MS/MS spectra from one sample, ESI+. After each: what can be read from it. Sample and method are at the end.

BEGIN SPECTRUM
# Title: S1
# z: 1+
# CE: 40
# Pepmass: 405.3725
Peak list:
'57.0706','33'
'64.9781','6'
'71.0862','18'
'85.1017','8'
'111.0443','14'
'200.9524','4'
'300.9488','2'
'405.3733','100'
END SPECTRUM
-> Composition C27H49O2+; not identified further. Class: Phenols. Estimated probability 0.96. Observed at 10.9 min.
Peak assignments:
  57.0706 = C4H9+
  71.0862 = C5H11+
  85.1017 = C6H13+
  111.0443 = C6H7O2+
  405.3733 = C27H49O2+ precursor

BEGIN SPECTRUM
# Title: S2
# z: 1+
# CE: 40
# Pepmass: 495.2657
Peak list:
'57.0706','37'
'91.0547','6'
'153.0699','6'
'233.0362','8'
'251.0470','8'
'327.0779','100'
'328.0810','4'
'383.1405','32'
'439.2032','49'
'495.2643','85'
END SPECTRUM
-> Composition C30H40O4P+; not identified further. Estimated probability 0.96. Observed at 10.9 min.
Peak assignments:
  57.0706 = C4H9+
  91.0547 = C7H7+
  153.0699 = C12H9+
  233.0362 = C12H10O3P+
  251.0470 = C12H12O4P+
  327.0779 = C18H16O4P+
  383.1405 = C22H24O4P+
  439.2032 = C26H32O4P+ loss of C4H8
  495.2643 = C30H40O4P+ precursor

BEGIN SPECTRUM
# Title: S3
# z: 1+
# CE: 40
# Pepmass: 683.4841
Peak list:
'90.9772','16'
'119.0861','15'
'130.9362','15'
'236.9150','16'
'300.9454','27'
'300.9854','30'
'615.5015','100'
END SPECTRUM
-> No annotation. Observed at 10.9 min.

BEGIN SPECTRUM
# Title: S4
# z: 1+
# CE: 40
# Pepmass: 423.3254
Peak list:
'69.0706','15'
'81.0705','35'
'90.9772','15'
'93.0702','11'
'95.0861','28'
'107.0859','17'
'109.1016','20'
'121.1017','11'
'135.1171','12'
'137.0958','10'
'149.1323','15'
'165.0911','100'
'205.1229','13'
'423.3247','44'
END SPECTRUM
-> Composition C29H43O2+; not identified further. Class: Prenol lipids. Estimated probability 1.00. Observed at 10.9 min.
Candidates, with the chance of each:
  Vatiquinone, CC(C)=CCCC(C)=CCCC(C)=CCCC(C)(O)CCC1=C(C)C(=O)C(C)=C(C)C1=O as [M+H-H2O]+ 0.30
  CC(C)=CCCC(C)=CC=CC(C)=CCCC1(C)CCc2c(C)c(O)c(C)c(C)c2O1 as [M+H]+ 0.10
  none of these 0.60
Peak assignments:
  69.0706 = C5H9+
  81.0705 = C6H9+
  93.0702 = C7H9+
  95.0861 = C7H11+
  107.0859 = C8H11+
  109.1016 = C8H13+
  121.1017 = C9H13+
  135.1171 = C10H15+
  137.0958 = C9H13O+
  149.1323 = C11H17+
  165.0911 = C10H13O2+
  205.1229 = C13H17O2+
  423.3247 = C29H43O2+ precursor

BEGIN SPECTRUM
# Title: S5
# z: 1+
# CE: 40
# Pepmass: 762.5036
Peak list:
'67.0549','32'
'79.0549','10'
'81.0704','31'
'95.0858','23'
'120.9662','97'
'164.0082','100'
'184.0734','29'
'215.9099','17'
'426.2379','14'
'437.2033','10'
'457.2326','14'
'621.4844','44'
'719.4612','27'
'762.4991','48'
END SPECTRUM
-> Composition C41H74NNaO8P+; not identified further. Class: Glycerophospholipids. Estimated probability 0.94. Observed at 11.0 min.
Peak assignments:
  67.0549 = C5H7+
  79.0549 = C6H7+
  81.0704 = C6H9+
  95.0858 = C7H11+
  164.0082 = C2H8NNaO4P+
  426.2379 = C20H38NNaO5P+
  457.2326 = C21H39NaO7P+
  621.4844 = C39H66NaO4+
  719.4612 = C39H69NaO8P+ loss of C2H5N
  762.4991 = C41H74NNaO8P+ precursor

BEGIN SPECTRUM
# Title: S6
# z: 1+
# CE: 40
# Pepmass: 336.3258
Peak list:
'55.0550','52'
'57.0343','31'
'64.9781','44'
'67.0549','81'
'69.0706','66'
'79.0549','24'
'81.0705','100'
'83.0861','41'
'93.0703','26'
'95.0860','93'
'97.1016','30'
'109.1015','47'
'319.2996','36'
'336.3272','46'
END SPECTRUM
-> Composition C22H42NO+; not identified further. Estimated probability 0.99. Observed at 11.0 min.
Peak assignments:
  55.0550 = C4H7+
  57.0343 = C3H5O+
  67.0549 = C5H7+
  69.0706 = C5H9+
  79.0549 = C6H7+
  81.0705 = C6H9+
  83.0861 = C6H11+
  93.0703 = C7H9+
  95.0860 = C7H11+
  97.1016 = C7H13+
  109.1015 = C8H13+
  319.2996 = C22H39O+ loss of NH3
  336.3272 = C22H42NO+ precursor

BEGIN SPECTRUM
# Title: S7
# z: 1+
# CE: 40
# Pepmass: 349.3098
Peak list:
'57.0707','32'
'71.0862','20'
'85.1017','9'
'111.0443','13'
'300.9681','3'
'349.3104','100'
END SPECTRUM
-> Composition C23H41O2+; not identified further. Estimated probability 1.00. Observed at 11.1 min.
Peak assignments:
  57.0707 = C4H9+
  71.0862 = C5H11+
  85.1017 = C6H13+
  111.0443 = C6H7O2+
  349.3104 = C23H41O2+ precursor

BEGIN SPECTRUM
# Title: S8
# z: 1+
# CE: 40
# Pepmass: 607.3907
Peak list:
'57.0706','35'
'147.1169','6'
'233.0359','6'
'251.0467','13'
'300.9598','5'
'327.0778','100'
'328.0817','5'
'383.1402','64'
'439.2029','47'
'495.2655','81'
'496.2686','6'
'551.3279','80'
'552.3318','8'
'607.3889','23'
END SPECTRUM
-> Likely formula C38H55O4P ([M+H]+, ion C38H56O4P+). Class: Organic phosphoric acids and derivatives. Estimated probability 0.96. Observed at 11.1 min.
Candidates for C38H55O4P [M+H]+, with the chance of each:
  CC(C)(C)c1ccc(OP(=O)(Oc2ccc(C(C)(C)C)cc2C(C)(C)C)Oc2ccc(C(C)(C)C)cc2C(C)(C)C)cc1 (in silico) 0.15
  (2-tert-butylphenyl) bis(2,4-ditert-butylphenyl) phosphate, CC(C)(C)c1ccc(OP(=O)(Oc2ccccc2C(C)(C)C)Oc2ccc(C(C)(C)C)cc2C(C)(C)C)c(C(C)(C)C)c1 0.14
  none of these 0.71
Peak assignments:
  57.0706 = C4H9+
  147.1169 = C11H15+
  233.0359 = C12H10O3P+
  251.0467 = C12H12O4P+
  327.0778 = C18H16O4P+
  383.1402 = C22H24O4P+
  439.2029 = C26H32O4P+
  495.2655 = C30H40O4P+
  551.3279 = C34H48O4P+ loss of C4H8
  607.3889 = C38H56O4P+ precursor

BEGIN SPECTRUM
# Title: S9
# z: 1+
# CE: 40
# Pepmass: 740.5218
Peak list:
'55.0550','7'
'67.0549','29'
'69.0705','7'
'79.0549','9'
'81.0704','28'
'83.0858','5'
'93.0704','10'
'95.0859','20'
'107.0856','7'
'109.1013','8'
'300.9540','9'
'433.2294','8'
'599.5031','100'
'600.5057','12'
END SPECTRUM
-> Lipid: PE 36:4 (C41H74NO8P, [M+H]+). Sum composition; the individual chains are not resolved. Observed at 11.1 min.
Peak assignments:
  55.0550 = C4H7+
  67.0549 = C5H7+
  69.0705 = C5H9+
  79.0549 = C6H7+
  81.0704 = C6H9+
  83.0858 = C6H11+
  93.0704 = C7H9+
  95.0859 = C7H11+
  107.0856 = C8H11+
  109.1013 = C8H13+
  599.5031 = C39H67O4+

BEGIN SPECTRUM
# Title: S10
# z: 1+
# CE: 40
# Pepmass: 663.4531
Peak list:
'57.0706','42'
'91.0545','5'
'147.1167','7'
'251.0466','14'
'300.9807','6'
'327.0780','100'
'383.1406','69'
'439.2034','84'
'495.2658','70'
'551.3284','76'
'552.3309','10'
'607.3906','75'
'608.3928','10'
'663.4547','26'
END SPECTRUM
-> [M+H]+ of C42H63O4P. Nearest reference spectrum Tris(2,4-di-tert-butylphenyl)phosphate, CC(C)(C)c1ccc(OP(=O)(Oc2ccc(C(C)(C)C)cc2C(C)(C)C)Oc2ccc(C(C)(C)C)cc2C(C)(C)C)c(C(C)(C)C)c1; the fit is partial, so an isomer is as likely. Compound class: Organic acids and derivatives > Organic phosphoric acids and derivatives. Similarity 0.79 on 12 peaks. Observed at 11.1 min.
Peak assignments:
  327.0780 = C18H16O4P+
  383.1406 = C22H24O4P+
  439.2034 = C26H32O4P+
  495.2658 = C30H40O4P+
  551.3284 = C34H48O4P+
  607.3906 = C38H56O4P+ loss of C4H8
  663.4547 = C42H64O4P+ precursor

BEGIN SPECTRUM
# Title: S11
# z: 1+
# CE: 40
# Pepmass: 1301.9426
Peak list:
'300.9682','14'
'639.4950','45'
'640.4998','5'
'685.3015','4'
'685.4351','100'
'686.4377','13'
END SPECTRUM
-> Not annotated. Observed at 11.1 min.

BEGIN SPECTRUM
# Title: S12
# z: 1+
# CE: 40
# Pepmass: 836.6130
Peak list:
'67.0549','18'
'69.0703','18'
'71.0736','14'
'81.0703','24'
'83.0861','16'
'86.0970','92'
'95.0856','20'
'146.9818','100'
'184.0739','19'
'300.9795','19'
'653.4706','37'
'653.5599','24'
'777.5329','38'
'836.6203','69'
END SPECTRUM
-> [M+Na]+ of PC 38:2, C46H88NO8P. Another ion of the same compound would help confirm this. Estimated probability 0.92. Observed at 11.1 min.
Peak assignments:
  67.0549 = C5H7+
  69.0703 = C5H9+
  81.0703 = C6H9+
  83.0861 = C6H11+
  86.0970 = C5H12N+
  95.0856 = C7H11+
  146.9818 = C2H5NaO4P+
  836.6203 = C46H88NNaO8P+ precursor

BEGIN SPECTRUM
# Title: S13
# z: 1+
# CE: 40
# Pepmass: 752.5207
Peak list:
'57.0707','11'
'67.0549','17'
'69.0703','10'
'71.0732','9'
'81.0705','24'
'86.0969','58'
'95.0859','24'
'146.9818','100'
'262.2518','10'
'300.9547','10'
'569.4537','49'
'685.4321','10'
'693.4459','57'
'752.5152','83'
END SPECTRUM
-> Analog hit: PC 34:1 | [M+Na]+ | delta -30.0470 | -C2H6. That gives C40H76NO8P ([M+Na]+). The formula is firmer than the structure. Observed at 11.1 min.
Peak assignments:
  67.0549 = C5H7+
  81.0705 = C6H9+
  86.0969 = C5H12N+
  95.0859 = C7H11+
  146.9818 = C2H5NaO4P+
  693.4459 = C37H67NaO8P+ loss of C3H9N
  752.5152 = C40H76NNaO8P+ precursor

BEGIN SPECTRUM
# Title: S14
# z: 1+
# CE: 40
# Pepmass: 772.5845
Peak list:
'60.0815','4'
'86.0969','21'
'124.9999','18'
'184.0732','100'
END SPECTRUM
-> Composition C43H83NO8P+; not identified further. Class: Glycerophospholipids. Estimated probability 0.99. Observed at 11.1 min.
Peak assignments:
  60.0815 = C3H10N+
  86.0969 = C5H12N+
  124.9999 = C2H6O4P+
  184.0732 = C5H15NO4P+

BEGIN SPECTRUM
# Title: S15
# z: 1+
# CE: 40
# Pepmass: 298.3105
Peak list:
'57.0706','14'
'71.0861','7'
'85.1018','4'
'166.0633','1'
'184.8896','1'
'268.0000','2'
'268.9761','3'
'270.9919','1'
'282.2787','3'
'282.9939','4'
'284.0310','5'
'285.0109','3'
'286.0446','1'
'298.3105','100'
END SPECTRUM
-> Likely formula C19H39NO ([M+H]+, ion C19H40NO+). Estimated probability 0.95. Observed at 11.2 min.
Peak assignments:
  57.0706 = C4H9+
  71.0861 = C5H11+
  85.1018 = C6H13+
  282.2787 = C18H36NO+ loss of CH4
  298.3105 = C19H40NO+ precursor

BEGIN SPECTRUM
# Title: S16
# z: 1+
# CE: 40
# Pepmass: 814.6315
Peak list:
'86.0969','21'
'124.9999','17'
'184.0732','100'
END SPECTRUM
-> [M+H]+ of PC 38:2, C46H88NO8P (rule-based lipid annotation). Observed at 11.2 min.
Peak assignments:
  86.0969 = C5H12N+
  124.9999 = C2H6O4P+
  184.0732 = C5H15NO4P+

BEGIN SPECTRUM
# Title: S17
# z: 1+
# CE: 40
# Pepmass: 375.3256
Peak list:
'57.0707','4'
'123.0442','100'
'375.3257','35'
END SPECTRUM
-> Composition C25H43O2+; not identified further. Estimated probability 0.99. Observed at 11.2 min.
Candidates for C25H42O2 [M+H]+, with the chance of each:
  2-nonadec-1-enylbenzene-1,3-diol, CCCCCCCCCCCCCCCCCC=Cc1c(O)cccc1O 0.13
  2-nonadecylcyclohexa-2,5-diene-1,4-dione, CCCCCCCCCCCCCCCCCCCC1=CC(=O)C=CC1=O 0.03
  none of these 0.84
Peak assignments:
  57.0707 = C4H9+
  123.0442 = C7H7O2+
  375.3257 = C25H43O2+ precursor

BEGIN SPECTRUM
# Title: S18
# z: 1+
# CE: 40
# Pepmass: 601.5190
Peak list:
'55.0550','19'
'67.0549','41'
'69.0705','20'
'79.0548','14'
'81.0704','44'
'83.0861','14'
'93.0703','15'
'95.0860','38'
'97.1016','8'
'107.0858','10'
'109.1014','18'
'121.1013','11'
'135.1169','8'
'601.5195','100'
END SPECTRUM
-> Composition C39H69O4+; not identified further. Class: Glycerolipids. Estimated probability 0.99. Observed at 11.2 min.
Peak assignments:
  55.0550 = C4H7+
  67.0549 = C5H7+
  69.0705 = C5H9+
  79.0548 = C6H7+
  81.0704 = C6H9+
  83.0861 = C6H11+
  93.0703 = C7H9+
  95.0860 = C7H11+
  97.1016 = C7H13+
  107.0858 = C8H11+
  109.1014 = C8H13+
  121.1013 = C9H13+
  135.1169 = C10H15+
  601.5195 = C39H69O4+ precursor

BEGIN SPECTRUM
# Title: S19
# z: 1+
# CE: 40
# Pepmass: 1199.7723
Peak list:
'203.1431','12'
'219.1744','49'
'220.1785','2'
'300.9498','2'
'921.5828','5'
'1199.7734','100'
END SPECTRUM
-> C73H108O12, seen as [M+Na]+; assigned to Antioxidant 1010, CC(C)(C)c1cc(CCC(=O)OCC(COC(=O)CCc2cc(C(C)(C)C)c(O)c(C(C)(C)C)c2)(COC(=O)CCc2cc(C(C)(C)C)c(O)c(C(C)(C)C)c2)COC(=O)CCc2cc(C(C)(C)C)c(O)c(C(C)(C)C)c2)cc(C(C)(C)C)c1O. Estimated probability 0.94. Observed at 11.2 min.
Candidates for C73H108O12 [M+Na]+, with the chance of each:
  Antioxidant 1010, CC(C)(C)c1cc(CCC(=O)OCC(COC(=O)CCc2cc(C(C)(C)C)c(O)c(C(C)(C)C)c2)(COC(=O)CCc2cc(C(C)(C)C)c(O)c(C(C)(C)C)c2)COC(=O)CCc2cc(C(C)(C)C)c(O)c(C(C)(C)C)c2)cc(C(C)(C)C)c1O 0.94
  none of these 0.06
Peak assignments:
  203.1431 = C14H19O+
  219.1744 = C15H23O+
  1199.7734 = C73H108NaO12+ precursor

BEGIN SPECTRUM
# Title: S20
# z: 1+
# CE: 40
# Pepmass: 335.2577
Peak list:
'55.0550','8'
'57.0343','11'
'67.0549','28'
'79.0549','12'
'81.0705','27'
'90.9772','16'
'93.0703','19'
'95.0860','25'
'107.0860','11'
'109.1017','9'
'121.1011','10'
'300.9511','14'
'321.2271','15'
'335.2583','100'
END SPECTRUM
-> Composition C21H35O3+; not identified further. Possibly formed in the source. Estimated probability 1.00. Observed at 11.2 min.
Peak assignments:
  55.0550 = C4H7+
  57.0343 = C3H5O+
  67.0549 = C5H7+
  79.0549 = C6H7+
  81.0705 = C6H9+
  93.0703 = C7H9+
  95.0860 = C7H11+
  107.0860 = C8H11+
  109.1017 = C8H13+
  121.1011 = C9H13+
  335.2583 = C21H35O3+ precursor

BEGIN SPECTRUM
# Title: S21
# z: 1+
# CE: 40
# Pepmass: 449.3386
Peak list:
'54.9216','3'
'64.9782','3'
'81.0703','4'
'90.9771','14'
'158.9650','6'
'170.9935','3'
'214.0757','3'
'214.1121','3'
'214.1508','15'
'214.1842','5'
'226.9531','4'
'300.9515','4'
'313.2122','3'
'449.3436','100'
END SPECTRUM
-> No annotation. Observed at 11.2 min.

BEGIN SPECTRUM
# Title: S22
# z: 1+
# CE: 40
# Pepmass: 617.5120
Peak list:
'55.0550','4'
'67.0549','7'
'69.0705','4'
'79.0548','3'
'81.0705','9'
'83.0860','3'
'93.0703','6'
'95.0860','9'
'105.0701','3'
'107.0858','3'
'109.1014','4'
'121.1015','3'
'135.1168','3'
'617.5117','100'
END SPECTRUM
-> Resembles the [M+H]+ spectrum of DG 36:6 (m/z 613.4827); the precursor differs by +H4. Formula C39H68O5, [M+H]+. Suggests four more hydrogens. The scaffold is a hypothesis. Observed at 11.2 min.
Peak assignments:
  55.0550 = C4H7+
  67.0549 = C5H7+
  69.0705 = C5H9+
  79.0548 = C6H7+
  81.0705 = C6H9+
  83.0860 = C6H11+
  93.0703 = C7H9+
  95.0860 = C7H11+
  105.0701 = C8H9+
  107.0858 = C8H11+
  109.1014 = C8H13+
  121.1015 = C9H13+
  135.1168 = C10H15+
  617.5117 = C39H69O5+ precursor

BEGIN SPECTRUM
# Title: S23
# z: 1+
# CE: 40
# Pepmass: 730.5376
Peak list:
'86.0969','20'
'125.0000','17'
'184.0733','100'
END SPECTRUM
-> Level 3: PC 32:2 | C40H76NO8P | [M+H]+. Observed at 11.2 min.
Peak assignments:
  86.0969 = C5H12N+
  125.0000 = C2H6O4P+
  184.0733 = C5H15NO4P+

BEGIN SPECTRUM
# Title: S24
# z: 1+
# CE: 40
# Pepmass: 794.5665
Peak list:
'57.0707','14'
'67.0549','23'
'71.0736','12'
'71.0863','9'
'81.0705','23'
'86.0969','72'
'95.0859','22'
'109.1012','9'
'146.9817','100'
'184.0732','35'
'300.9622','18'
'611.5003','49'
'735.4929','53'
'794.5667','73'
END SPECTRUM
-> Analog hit: PC 34:1 | [M+Na]+ | delta +12.0000 | +C. Likely C43H82NO8P, observed as [M+Na]+. The formula is firmer than the structure. Observed at 11.3 min.
Peak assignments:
  71.0863 = C5H11+
  81.0705 = C6H9+
  86.0969 = C5H12N+
  95.0859 = C7H11+
  109.1012 = C8H13+
  146.9817 = C2H5NaO4P+
  735.4929 = C40H73NaO8P+ loss of C3H9N
  794.5667 = C43H82NNaO8P+ precursor

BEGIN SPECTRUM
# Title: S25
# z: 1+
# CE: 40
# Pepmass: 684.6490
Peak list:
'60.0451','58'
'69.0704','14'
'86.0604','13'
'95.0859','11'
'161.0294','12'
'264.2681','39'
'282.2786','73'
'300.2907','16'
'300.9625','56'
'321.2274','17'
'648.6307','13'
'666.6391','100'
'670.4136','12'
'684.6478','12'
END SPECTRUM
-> Likely formula C42H85NO5 ([M+H]+, ion C42H86NO5+). Class: Sphingolipids. Estimated probability 0.96. Observed at 11.3 min.
Peak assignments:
  60.0451 = C2H6NO+
  69.0704 = C5H9+
  86.0604 = C4H8NO+
  95.0859 = C7H11+
  264.2681 = C18H34N+
  282.2786 = C18H36NO+
  300.2907 = C18H38NO2+
  648.6307 = C42H82NO3+ loss of 2 H2O
  666.6391 = C42H84NO4+ loss of H2O
  684.6478 = C42H86NO5+ precursor

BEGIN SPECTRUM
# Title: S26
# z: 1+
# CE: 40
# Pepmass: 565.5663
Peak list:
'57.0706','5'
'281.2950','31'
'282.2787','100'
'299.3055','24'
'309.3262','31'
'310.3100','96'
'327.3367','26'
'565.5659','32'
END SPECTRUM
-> Likely formula C36H72N2O2 ([M+H]+, ion C36H73N2O2+). Class: Fatty Acyls. Estimated probability 0.99. Observed at 11.3 min.
Candidates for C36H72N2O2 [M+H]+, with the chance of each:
  N-[2-(hexadecanoylamino)ethyl]octadecanamide, CCCCCCCCCCCCCCCCCC(=O)NCCNC(=O)CCCCCCCCCCCCCCC 0.55
  none of these 0.45
Peak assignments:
  57.0706 = C4H9+
  281.2950 = C18H37N2+
  282.2787 = C18H36NO+
  299.3055 = C18H39N2O+
  309.3262 = C20H41N2+
  310.3100 = C20H40NO+
  327.3367 = C20H43N2O+
  565.5659 = C36H73N2O2+ precursor

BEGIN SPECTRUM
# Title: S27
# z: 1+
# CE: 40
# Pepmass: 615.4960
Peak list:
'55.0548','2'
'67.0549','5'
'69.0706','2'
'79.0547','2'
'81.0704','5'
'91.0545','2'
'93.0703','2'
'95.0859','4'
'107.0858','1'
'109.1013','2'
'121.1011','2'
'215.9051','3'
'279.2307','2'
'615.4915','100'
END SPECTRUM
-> Not annotated. Observed at 11.3 min.

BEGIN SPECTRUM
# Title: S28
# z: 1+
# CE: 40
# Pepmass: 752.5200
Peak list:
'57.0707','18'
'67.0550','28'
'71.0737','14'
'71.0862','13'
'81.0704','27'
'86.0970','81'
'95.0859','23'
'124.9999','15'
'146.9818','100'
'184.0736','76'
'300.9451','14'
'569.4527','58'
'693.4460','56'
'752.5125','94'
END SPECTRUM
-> Not annotated. Observed at 11.3 min.

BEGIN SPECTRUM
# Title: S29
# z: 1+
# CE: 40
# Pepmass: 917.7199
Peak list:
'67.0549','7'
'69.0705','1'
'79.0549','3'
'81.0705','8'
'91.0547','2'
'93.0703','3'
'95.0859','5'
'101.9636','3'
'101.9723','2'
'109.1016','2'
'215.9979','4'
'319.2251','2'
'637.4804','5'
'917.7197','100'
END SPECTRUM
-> Tentative composition C57H98NaO7+. Observed at 11.4 min.
Peak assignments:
  67.0549 = C5H7+
  69.0705 = C5H9+
  79.0549 = C6H7+
  81.0705 = C6H9+
  91.0547 = C7H7+
  93.0703 = C7H9+
  95.0859 = C7H11+
  109.1016 = C8H13+
  319.2251 = C18H32NaO3+
  637.4804 = C39H66NaO5+
  917.7197 = C57H98NaO7+ precursor

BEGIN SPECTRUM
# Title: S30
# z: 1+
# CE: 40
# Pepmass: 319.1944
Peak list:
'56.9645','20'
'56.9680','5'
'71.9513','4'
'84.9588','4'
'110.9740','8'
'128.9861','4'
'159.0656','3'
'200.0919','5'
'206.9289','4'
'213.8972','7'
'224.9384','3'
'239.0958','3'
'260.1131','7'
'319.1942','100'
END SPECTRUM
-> No annotation. Observed at 11.5 min.

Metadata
Organism: Triticum aestivum
Acquired on: Thermo Q Exactive HF-X Orbitrap
Method: positive polarity, C18
Extract: 80% methanol
Material: grain
Strain: Zhoumai 22
Run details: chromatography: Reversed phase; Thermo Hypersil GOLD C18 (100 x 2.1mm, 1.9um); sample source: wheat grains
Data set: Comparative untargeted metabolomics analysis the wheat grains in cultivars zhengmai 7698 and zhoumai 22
